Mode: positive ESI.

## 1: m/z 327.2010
87.044 3
89.060 100 C4H9O2+
90.064 5
118.086 3
133.086 63 C6H13O3+ (loss of C8H18O5)
134.089 4
177.112 14 C8H17O4+ (loss of C6H14O4)
211.075 7
283.175 12 C12H27O7+ (loss of C2H4O)
Result: The ion is C14H31O8+. Class: Organooxygen compounds. Retention time: 115 s.

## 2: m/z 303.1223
137.060 100 C8H9O2+ (loss of C9H10O3)
138.063 10
151.039 4
Result: C17H19O5+; most likely C17H18O5 as [M+H]+. No structure assigned. Retention time: 105 s.

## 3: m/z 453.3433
100.112 31 C6H14N+
181.049 6 C9H9O4+
182.154 8 C11H20NO+
209.165 30 C12H21N2O+
210.149 27 C12H20NO2+
226.191 10 C12H24N3O+
336.227 9 C18H30N3O3+ (loss of C6H15NO)
435.333 32 C24H43N4O3+ (loss of H2O)
436.336 11
453.343 100 precursor
Result: The ion is C24H45N4O4+. Retention time: 149 s.

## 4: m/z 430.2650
87.045 100 C4H7O2+
88.048 5
89.060 22 C4H9O2+
133.086 15 C6H13O3+
177.112 5 C8H17O4+
413.238 5 C18H37O10+ (loss of NH3)
Result: C18H40NO10+; most likely C18H36O10 as [M+NH4]+. No structure assigned. Retention time: 148 s.
Ranked candidates for C18H36O10 [M+NH4]+: CC(=O)OCCOCCOCCOCCOCCOCCOCCOCCO (in silico): 0.19; OCCOCCOCCOC=COCCOCCOCCOCCOCCO: 0.04; other: 0.77

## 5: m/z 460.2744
87.045 6 C4H7O2+
89.060 100 C4H9O2+
90.063 5
133.086 77 C6H13O3+
134.089 6
177.112 23 C8H17O4+
205.107 9 C9H17O5+
415.253 15 C18H39O10+ (loss of CH3NO)
416.256 5
443.249 7 C19H39O11+ (loss of NH3)
Result: C19H42NO11+; most likely C19H38O11 as [M+NH4]+. No structure assigned. Class: Carboxylic acids and derivatives. Retention time: 146 s.
Ranked candidates for C19H38O11 [M+NH4]+: O=COCCOCCOCCOCCOCCOCCOCCOCCOCCO (in silico): 0.18; O=C(O)CCOCCOCCOCCOCCOCCOCCOCCOCCO: 0.12; other: 0.70

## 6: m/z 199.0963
95.050 69 C6H7O+ (loss of C4H8O3)
95.086 19 C7H11+ (loss of C3H4O4)
97.065 32 C6H9O+ (loss of C4H6O3)
99.044 20 C5H7O2+ (loss of C5H8O2)
99.081 19 C6H11O+ (loss of C4H4O3)
135.081 21 C9H11O+ (loss of CH2O2 + H2O)
140.047 100 C7H8O3+•
155.070 24 C8H11O3+ (loss of C2H4O)
163.075 19 C10H11O2+ (loss of 2 H2O)
181.086 48 C10H13O3+ (loss of H2O)
Result: Level 4: C10H14O4 | [M+H]+. Retention time: 117 s.

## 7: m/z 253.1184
87.056 3 C3H7N2O+ (loss of C9H10O3)
103.039 5
120.081 81 C8H10N+ (loss of C4H7NO4)
121.084 7
162.091 4 C10H12NO+ (loss of C2H5NO3)
166.086 100 C9H12NO2+ (loss of C3H5NO2)
167.090 11
207.113 26 C11H15N2O2+ (loss of CH2O2)
235.108 7 C12H15N2O3+ (loss of H2O)
253.119 29 precursor
Result: C12H16N2O4, [M+H]+: Ser-phe or an isomer (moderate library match). NC(CO)C(=O)NC(Cc1ccccc1)C(=O)O. Retention time: 54 s.

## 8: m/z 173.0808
81.071 51 C6H9+ (loss of C2H4O4)
97.065 100 C6H9O+ (loss of C2H4O3)
109.065 72 C7H9O+ (loss of CH2O2 + H2O)
113.060 60 C6H9O2+ (loss of C2H4O2)
118.048 48
127.076 91 C7H11O2+ (loss of CH2O2)
137.060 72 C8H9O2+ (loss of 2 H2O)
155.070 43 C8H11O3+ (loss of H2O)
155.107 57
173.081 80 precursor
Result: The ion is C8H13O4+. Retention time: 72 s.

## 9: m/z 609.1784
115.040 2 C5H7O3+
123.045 5 C7H7O2+
136.077 2
181.051 3
205.047 20 C9H10NaO4+
265.147 5
266.151 5 C15H22O4+•
267.088 12
365.087 4 C17H17O9+
609.179 100 precursor
Result: C26H34NaO15+; most likely C26H34O15 as [M+Na]+. No structure assigned. Class: Tannins. This ion alone may not settle the call. Retention time: 123 s.

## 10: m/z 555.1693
140.047 4
151.039 5 C8H7O3+
155.070 4
181.049 100 C9H9O4+
182.053 11
199.060 6 C9H11O5+
325.091 6 C15H17O8+
Result: C25H31O14+; most likely C25H30O14 as [M+H]+. No structure assigned. Class: Tannins. Retention time: 144 s.

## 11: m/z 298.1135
120.081 10 C8H10N+ (loss of C3H6N4O5)
136.076 3
152.057 100 C5H6N5O+ (loss of C6H10O4)
153.061 6
166.074 6
166.089 7
Result: The ion is C11H16N5O5+. Retention time: 34 s.

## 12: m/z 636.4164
87.045 13 C4H7O2+
89.060 100 C4H9O2+
90.063 5
131.070 5 C6H11O3+
133.086 77 C6H13O3+
134.089 5
177.112 26 C8H17O4+
221.138 4 C10H21O5+
591.358 10 C26H55O14+ (loss of C2H7N)
636.417 13 precursor
Result: C28H62NO14+; most likely C28H58O14 as [M+NH4]+. No structure assigned. Class: Organooxygen compounds. Retention time: 149 s.
Ranked candidates for C28H58O14 [M+NH4]+: CCOCCOCCOCCOCCOCCOCCOCCOCCOCCOCCOCCOCCOCCO: 0.19; OCCOCCOCCOCCOCCOCCOCCCCOCCOCCOCCOCCOCCOCCO (in silico): 0.13; other: 0.68

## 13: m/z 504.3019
87.045 9 C4H7O2+
89.060 100 C4H9O2+
133.086 69 C6H13O3+
134.089 5
177.112 21 C8H17O4+
181.049 15 C9H9O4+
205.107 11 C9H17O5+
209.153 6 C13H21O2+
459.279 9 C20H43O11+ (loss of CH3NO)
487.275 5 C21H43O12+ (loss of NH3)
Result: C21H46NO12+; most likely C21H42O12 as [M+NH4]+. No structure assigned. Class: Carboxylic acids and derivatives. Retention time: 152 s.
Ranked candidates for C21H42O12 [M+NH4]+: O=C(O)CCOCCOCCOCCOCCOCCOCCOCCOCCOCCO: 0.15; COC(=O)COCCOCCOCCOCCOCCOCCOCCOCCOCCO: 0.07; other: 0.78

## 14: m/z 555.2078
137.060 8 C8H9O2+
155.070 4
181.049 100 C9H9O4+
182.053 10
199.060 6 C9H11O5+
325.092 4 C15H17O8+
343.102 4 C15H19O9+
Result: C26H35O13+; most likely C26H34O13 as [M+H]+. No structure assigned. Retention time: 157 s.
Ranked candidates for C26H34O13 [M+H]+: COc1cc(C(=O)OCC2OC(Oc3c(OC)cc(CCCO)cc3OC)C(O)C(O)C2O)cc(OC)c1O (in silico): 0.12; other: 0.88

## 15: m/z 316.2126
86.097 11 C5H12N+
87.045 10 C4H7O2+
102.092 74 C5H12NO+
123.117 18 C9H15+ (loss of C7H15NO5)
149.060 8 C9H9O2+ (loss of C7H21NO3)
159.067 13 C10H9NO+•
176.092 14 C7H14NO4+ (loss of C9H16O)
216.123 59 C10H18NO4+ (loss of C6H12O)
217.125 8
316.211 100 precursor
Result: C16H30NO5+; most likely C16H29NO5 as [M+H]+. No structure assigned. Retention time: 89 s.
Ranked candidates for C16H29NO5 [M+H]+: COC(=O)CCC(=O)OCCN1C(C)(C)CC(O)CC1(C)C: 0.45; C=C(CC(=O)OC)OOCCN1C(C)(C)CC(O)CC1(C)C: 0.05; other: 0.50

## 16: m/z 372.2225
86.097 12
89.060 100 C4H9O2+
90.064 7
133.086 77 C6H13O3+
177.112 21 C8H17O4+ (loss of C7H17NO5)
193.062 7
250.078 11
327.201 43 C14H31O8+ (loss of CH3NO)
328.204 9
355.196 11 C15H31O9+ (loss of NH3)
Result: C15H34NO9+; most likely C15H30O9 as [M+NH4]+. No structure assigned. Class: Carboxylic acids and derivatives. Retention time: 133 s.
Ranked candidates for C15H30O9 [M+NH4]+: O=C(O)CCOCCOCCOCCOCCOCCOCCO: 0.43; COC(=O)COCCOCCOCCOCCOCCOCCO: 0.09; other: 0.48

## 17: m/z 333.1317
86.097 5
137.060 82 C8H9O2+ (loss of C10H12O4)
138.063 8
149.060 3
167.070 100 C9H11O3+ (loss of C9H10O3)
168.073 13
173.128 4
288.100 8
Result: The ion is C18H21O6+. Retention time: 110 s.

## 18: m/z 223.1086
120.081 100 C8H10N+ phenylalanine immonium
121.084 9
166.086 62 C9H12NO2+ (*NC(Cc1ccccc1)C(=O)O)
167.090 7
177.102 21 C10H13N2O+ (loss of CH2O2)
Result: [M+H]+ of Glycyl-L-phenylalanine (C11H14N2O3); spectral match. O=C(O)C(Cc1ccccc1)NC(=O)CN. Compound class: Organic acids and derivatives / Carboxylic acids and derivatives. Retention time: 62 s.

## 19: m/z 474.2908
87.045 100 C4H7O2+
88.048 5
89.060 23 C4H9O2+
131.070 3
133.086 16 C6H13O3+
177.112 5 C8H17O4+
457.264 4
Result: C20H44NO11+; most likely C20H40O11 as [M+NH4]+. No structure assigned. Class: Organooxygen compounds. Retention time: 154 s.
Ranked candidates for C20H40O11 [M+NH4]+: CC(=O)OCCOCCOCCOCCOCCOCCOCCOCCOCCO (in silico): 0.23; other: 0.77

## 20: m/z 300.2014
89.060 100 C4H9O2+
90.064 6
102.092 23
123.117 7 C9H15+ (loss of C3H15NO7)
133.086 63 C6H13O3+ (loss of C6H17NO4)
134.089 5
177.112 19
239.149 4 C10H23O6+ (loss of C2H7NO)
283.175 52 C12H27O7+ (loss of NH3)
284.178 10
Result: The ion is C12H30NO7+. Class: Organooxygen compounds. Retention time: 52 s.

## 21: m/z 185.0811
95.086 4
97.065 12
110.037 6
125.060 39 C7H9O2+ (loss of C2H4O2)
139.039 4 C7H7O3+ (loss of C2H6O)
141.091 12
153.055 100 C8H9O3+ (loss of CH4O)
154.062 29 C8H10O3+•
170.057 9
185.081 41 precursor
Result: Formula C9H12O4, ion [M+H]+. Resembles 3,4,5-Trimethoxyphenol (COc1cc(O)cc(OC)c1OC) but not peak for peak; possibly an isomer. Retention time: 140 s.

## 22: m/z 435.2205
107.049 4 C7H7O+
167.070 31 C9H11O3+
168.074 4
181.049 27 C9H9O4+
233.081 17 C13H13O4+
234.084 3
263.092 3
417.154 9
418.157 3
435.220 100 precursor
Result: C18H36NaO10+; most likely C18H36O10 as [M+Na]+. No structure assigned. This ion alone may not settle the call. Retention time: 148 s.

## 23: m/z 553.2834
137.060 9 C8H9O2+
151.039 2 C8H7O3+
155.071 2 C8H11O3+
167.070 3 C9H11O3+
168.078 3
181.049 47 C9H9O4+
199.059 3 C9H11O5+
219.102 4 C13H15O3+
325.091 2
553.282 100 precursor
Result: C23H46NaO13+; most likely C23H46O13 as [M+Na]+. No structure assigned. Class: Carboxylic acids and derivatives. This ion alone may not settle the call. Retention time: 159 s.

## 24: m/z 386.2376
87.045 100 C4H7O2+
88.048 5
89.060 21 C4H9O2+
133.086 14 C6H13O3+
177.112 4 C8H17O4+
231.054 7
369.212 5 C16H33O9+ (loss of NH3)
371.227 3
Result: C16H36NO9+; most likely C16H32O9 as [M+NH4]+. No structure assigned. Retention time: 141 s.
Ranked candidates for C16H32O9 [M+NH4]+: CC(=O)OCCOCCOCCOCCOCCOCCOCCO (in silico): 0.07; COC(=O)CCOCCOCCOCCOCCOCCOCCO: 0.03; other: 0.90

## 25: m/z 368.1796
127.075 3
148.050 5 C7H6N3O+
218.129 42 C12H16N3O+ (loss of C5H10O5)
219.132 7
236.139 100 C12H18N3O2+ (loss of C5H8O4)
237.142 15
351.215 3
Result: C17H26N3O6+; most likely C17H25N3O6 as [M+H]+. No structure assigned. Class: Pyrimidine nucleosides. Retention time: 149 s.
Ranked candidates for C17H25N3O6 [M+H]+: CCCCCC(O)c1cnc2ccn(C3OC(CO)C(O)C3O)c(=O)n12 (in silico): 0.15; other: 0.85

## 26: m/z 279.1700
86.097 100 C5H12N+ (loss of C10H11NO3)
87.100 6
120.081 92 C8H10N+ (loss of C7H13NO3)
121.084 10
166.086 14 C9H12NO2+ (loss of C6H11NO)
279.168 10 precursor
Result: [M+H]+ of C15H22N2O3. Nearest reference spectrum H-Leu-Phe-OH, c1ccccc1CC(NC(=O)C(N)CC(C)C)C(=O)O; the fit is partial, so an isomer is as likely. Could also be H-Phe-Leu-OH (CC(C)CC(NC(=O)C(N)Cc1ccccc1)C(=O)O). Retention time: 138 s.

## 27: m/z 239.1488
89.060 100 C4H9O2+ (loss of C6H14O4)
90.063 5
133.086 46 C6H13O3+ (loss of C4H10O3)
134.089 4
151.097 4
177.112 5 C8H17O4+ (loss of C2H6O2)
195.123 8 C8H19O5+ (loss of C2H4O)
239.148 11 precursor
Result: The ion is C10H23O6+. Class: Organooxygen compounds. May be an in-source fragment. Retention time: 46 s.

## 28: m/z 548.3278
87.045 12 C4H7O2+
89.060 100 C4H9O2+
90.064 5
117.055 5 C5H9O3+
131.070 4 C6H11O3+
133.086 70 C6H13O3+
134.089 6
177.112 21 C8H17O4+
205.107 12 C9H17O5+
503.307 5 C22H47O12+ (loss of CH3NO)
Result: C23H50NO13+; most likely C23H46O13 as [M+NH4]+. No structure assigned. Class: Carboxylic acids and derivatives. Retention time: 158 s.
Ranked candidates for C23H46O13 [M+NH4]+: O=C(O)CCOCCOCCOCCOCCOCCOCCOCCOCCOCCOCCO: 0.20; COC(=O)COCCOCCOCCOCCOCCOCCOCCOCCOCCOCCO: 0.12; O=COCCOCCOCCOCCOCCOCCOCCOCCOCCOCCOCCO (in silico): 0.11; other: 0.57

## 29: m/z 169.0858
79.055 35 C6H7+ (loss of C3H6O3)
81.070 52 C6H9+ (loss of C3H4O3)
95.086 100 C7H11+ (loss of C2H2O3)
99.008 18 C4H3O3+ (loss of C5H10)
105.070 25 C8H9+ (loss of CH2O2 + H2O)
109.065 24 C7H9O+ (loss of C2H4O2)
111.044 15 C6H7O2+ (loss of C3H6O)
111.081 25 C7H11O+ (loss of C2H2O2)
123.081 97 C8H11O+ (loss of CH2O2)
151.075 22 C9H11O2+ (loss of H2O)
Result: Level 3: related to the [M+H]+ ion of Terrein, CCCC1CC(=O)C(=O)C1=O, with +CH2 (+14.0157 Da). 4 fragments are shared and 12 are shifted. Formula C9H12O3, [M+H]+. The link is tentative. Retention time: 126 s.

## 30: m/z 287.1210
86.097 15 C5H12N+
120.081 92 C8H10N+ (loss of C2H10NNaO6)
123.057 27
166.086 69 C9H12NO2+ (loss of CH8NNaO4)
167.090 6
175.120 7
185.165 8
227.089 100 C9H16NaO5+ (loss of CH4N2O)
228.092 14
230.081 11
Result: The ion is C10H20N2NaO6+. This ion alone may not settle the call. Retention time: 35 s.

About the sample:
Source: Homo sapiens
Instrument: Q Exactive
Preparation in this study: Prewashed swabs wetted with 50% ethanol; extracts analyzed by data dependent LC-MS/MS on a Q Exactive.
Extract: 50% ethanol swab
Material: skin and surface swab
Study: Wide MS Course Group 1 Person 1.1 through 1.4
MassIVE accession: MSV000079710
